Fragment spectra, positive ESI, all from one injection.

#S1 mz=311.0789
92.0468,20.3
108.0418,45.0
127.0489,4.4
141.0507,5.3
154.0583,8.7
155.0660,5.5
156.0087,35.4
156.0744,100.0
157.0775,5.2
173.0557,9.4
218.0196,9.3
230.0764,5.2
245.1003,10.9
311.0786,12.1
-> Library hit: Sulfadimethoxine; C12H14N4O4S; [M+H]+; COc1cc(NS(=O)(=O)c2ccc(N)cc2)nc(OC)n1. Could also be Sulfadoxine (COc1ncnc(NS(=O)(=O)c2ccc(N)cc2)c1OC). Class: Benzenoids > Benzene and substituted derivatives. Eluted at 234 s.
Annotated peaks: 311.0786: C12H15N4O4S+ (precursor) | 173.0557: C6H9N2O4+ | 127.0489: C5H7N2O2+

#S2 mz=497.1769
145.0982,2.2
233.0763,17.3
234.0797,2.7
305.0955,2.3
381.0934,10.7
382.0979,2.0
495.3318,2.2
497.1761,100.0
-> Likely formula C25H30O9 ([M+Na]+, ion C25H30NaO9+). Likely class: Benzene and substituted derivatives. (p = 0.91). Eluted at 337 s.
Annotated peaks: 497.1761: C25H30NaO9+ (precursor) | 381.0934: C19H18NaO7+ | 233.0763: C11H14NaO4+

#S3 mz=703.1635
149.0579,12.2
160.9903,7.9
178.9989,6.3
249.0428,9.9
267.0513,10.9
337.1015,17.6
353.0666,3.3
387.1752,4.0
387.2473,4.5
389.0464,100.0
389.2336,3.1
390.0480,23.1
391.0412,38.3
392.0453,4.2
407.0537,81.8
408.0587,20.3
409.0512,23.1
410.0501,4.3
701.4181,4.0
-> No confident match or formula. Eluted at 364 s.

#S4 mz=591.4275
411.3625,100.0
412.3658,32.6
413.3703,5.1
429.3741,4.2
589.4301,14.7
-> Likely formula C35H58O7 ([M+H]+, ion C35H59O7+). (p = 0.95). Eluted at 477 s.
Annotated peaks: 429.3741: C29H49O2+ | 411.3625: C29H47O+
Possible structures for C35H58O7 [M+H]+ (probability): CCC(CCC(C)C1CCC2C3C(=O)C=C4CC(OC5OC(CO)C(O)C(O)C5O)CCC4(C)C3CCC12C)C(C)C, p=47% | other, p=53%

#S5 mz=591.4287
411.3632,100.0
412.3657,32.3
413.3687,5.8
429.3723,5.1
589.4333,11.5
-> Likely formula C35H58O7 ([M+H]+, ion C35H59O7+). (p = 0.95). Eluted at 478 s.
Annotated peaks: 429.3723: C29H49O2+ | 411.3632: C29H47O+
Possible structures for C35H58O7 [M+H]+ (probability): CCC(CCC(C)C1CCC2C3C(=O)C=C4CC(OC5OC(CO)C(O)C(O)C5O)CCC4(C)C3CCC12C)C(C)C, p=47% | other, p=53%

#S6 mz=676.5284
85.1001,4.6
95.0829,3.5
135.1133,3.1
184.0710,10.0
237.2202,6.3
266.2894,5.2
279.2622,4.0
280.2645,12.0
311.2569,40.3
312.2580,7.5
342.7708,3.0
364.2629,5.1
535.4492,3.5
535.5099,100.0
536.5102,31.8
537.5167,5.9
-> Composition C37H75NO7P+; not identified further. Likely class: Glycerophospholipids. (p = 0.99). Eluted at 567 s.
Annotated peaks: 535.5099: C35H67O3+ | 311.2569: C19H35O3+ | 280.2645: C18H34NO+ | 237.2202: C16H29O+ | 85.1001: C6H13+

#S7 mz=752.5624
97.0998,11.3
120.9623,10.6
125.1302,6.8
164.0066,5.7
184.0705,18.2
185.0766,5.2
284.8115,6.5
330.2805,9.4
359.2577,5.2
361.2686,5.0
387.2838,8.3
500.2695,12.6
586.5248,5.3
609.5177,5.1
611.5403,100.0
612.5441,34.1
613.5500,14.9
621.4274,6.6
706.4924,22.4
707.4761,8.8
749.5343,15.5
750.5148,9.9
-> Composition C43H79NO7P+; not identified further. Likely class: Glycerophospholipids. (p = 0.93). Eluted at 570 s.
Annotated peaks: 621.4274: C36H62O6P+ | 611.5403: C41H71O3+ | 359.2577: C23H35O3+ | 330.2805: C22H36NO+ | 97.0998: C7H13+

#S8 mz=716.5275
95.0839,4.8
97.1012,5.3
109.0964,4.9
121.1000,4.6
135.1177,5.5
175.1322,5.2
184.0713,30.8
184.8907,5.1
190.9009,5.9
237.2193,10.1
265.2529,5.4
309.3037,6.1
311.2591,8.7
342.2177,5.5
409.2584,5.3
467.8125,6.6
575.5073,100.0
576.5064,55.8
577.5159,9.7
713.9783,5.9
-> Composition C39H75NO8P+; not identified further. Likely class: Glycerophospholipids. (p = 1.00). Eluted at 577 s.
Annotated peaks: 575.5073: C37H67O4+ | 342.2177: C18H33NO3P+ | 311.2591: C19H35O3+ | 265.2529: C18H33O+ | 237.2193: C16H29O+ | 175.1322: C9H19O3+ | 135.1177: C10H15+ | 121.1000: C9H13+ | 97.1012: C7H13+ | 95.0839: C7H11+

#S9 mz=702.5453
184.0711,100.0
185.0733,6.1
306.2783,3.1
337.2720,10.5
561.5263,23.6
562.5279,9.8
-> Composition C39H77NO7P+; not identified further. Likely class: Glycerophospholipids. (p = 0.99). Eluted at 588 s.
Annotated peaks: 561.5263: C37H69O3+ | 337.2720: C21H37O3+

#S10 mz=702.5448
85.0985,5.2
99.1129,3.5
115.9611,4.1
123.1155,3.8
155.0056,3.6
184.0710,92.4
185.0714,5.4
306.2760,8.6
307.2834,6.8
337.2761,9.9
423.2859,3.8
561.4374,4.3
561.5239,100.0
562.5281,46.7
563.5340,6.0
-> Composition C39H77NO7P+; not identified further. Likely class: Glycerophospholipids. (p = 0.99). Eluted at 621 s.
Annotated peaks: 561.5239: C37H69O3+ | 337.2761: C21H37O3+ | 306.2760: C20H36NO+

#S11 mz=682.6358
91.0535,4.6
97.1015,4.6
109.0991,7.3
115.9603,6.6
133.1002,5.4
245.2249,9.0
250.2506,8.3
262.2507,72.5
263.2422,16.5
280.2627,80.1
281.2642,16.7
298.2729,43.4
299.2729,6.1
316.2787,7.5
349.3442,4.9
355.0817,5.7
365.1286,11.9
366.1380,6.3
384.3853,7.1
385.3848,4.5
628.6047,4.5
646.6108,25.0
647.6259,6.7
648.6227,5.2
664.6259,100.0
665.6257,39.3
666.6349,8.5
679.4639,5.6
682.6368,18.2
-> Likely formula C42H83NO5 ([M+H]+, ion C42H84NO5+). Likely class: Sphingolipids. (p = 0.99). Eluted at 634 s.
Annotated peaks: 682.6368: C42H84NO5+ (precursor) | 664.6259: C42H82NO4+ loss of H2O | 646.6108: C42H80NO3+ loss of 2 H2O | 628.6047: C42H78NO2+ loss of 3 H2O | 384.3853: C24H50NO2+ | 349.3442: C24H45O+ | 299.2729: C22H35+ | 298.2729: C18H36NO2+ | 280.2627: C18H34NO+ | 262.2507: C18H32N+ | 250.2506: C17H32N+ | 245.2249: C18H29+ | 133.1002: C10H13+ | 97.1015: C7H13+ | 91.0535: C7H7+

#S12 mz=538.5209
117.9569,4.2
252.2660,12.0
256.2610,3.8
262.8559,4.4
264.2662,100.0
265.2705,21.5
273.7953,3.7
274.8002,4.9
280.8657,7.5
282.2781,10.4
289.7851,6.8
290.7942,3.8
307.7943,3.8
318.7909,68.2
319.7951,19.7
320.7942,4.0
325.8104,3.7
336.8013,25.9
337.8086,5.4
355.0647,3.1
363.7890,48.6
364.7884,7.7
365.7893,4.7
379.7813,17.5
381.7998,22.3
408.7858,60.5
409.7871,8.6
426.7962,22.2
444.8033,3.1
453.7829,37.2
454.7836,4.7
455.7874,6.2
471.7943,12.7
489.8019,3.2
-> Fragments are those of a ceramide. Mass fits Cer 18:1;O2/16:0, C34H67NO3, as [M+H]+. Eluted at 653 s.
Annotated peaks: 282.2781: C18H36NO+ | 264.2662: C18H34N+ | 252.2660: C17H34N+

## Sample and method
Source: Homo sapiens
MS platform: maXis
Preparation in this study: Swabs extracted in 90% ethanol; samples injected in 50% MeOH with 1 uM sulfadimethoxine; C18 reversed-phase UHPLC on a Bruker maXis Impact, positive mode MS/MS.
Study design: Pregnant participants took a probiotic supplement intended to promote a vaginal microbiome associated with lower risk of spontaneous preterm birth. Vaginal swabs, rectal swabs and urine were collected before and after supplementation and profiled by untargeted LC-MS/MS.
Treatment: after probiotic supplement
Method: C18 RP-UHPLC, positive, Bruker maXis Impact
Clinical group: pregnant
Material: vaginal swab
Study: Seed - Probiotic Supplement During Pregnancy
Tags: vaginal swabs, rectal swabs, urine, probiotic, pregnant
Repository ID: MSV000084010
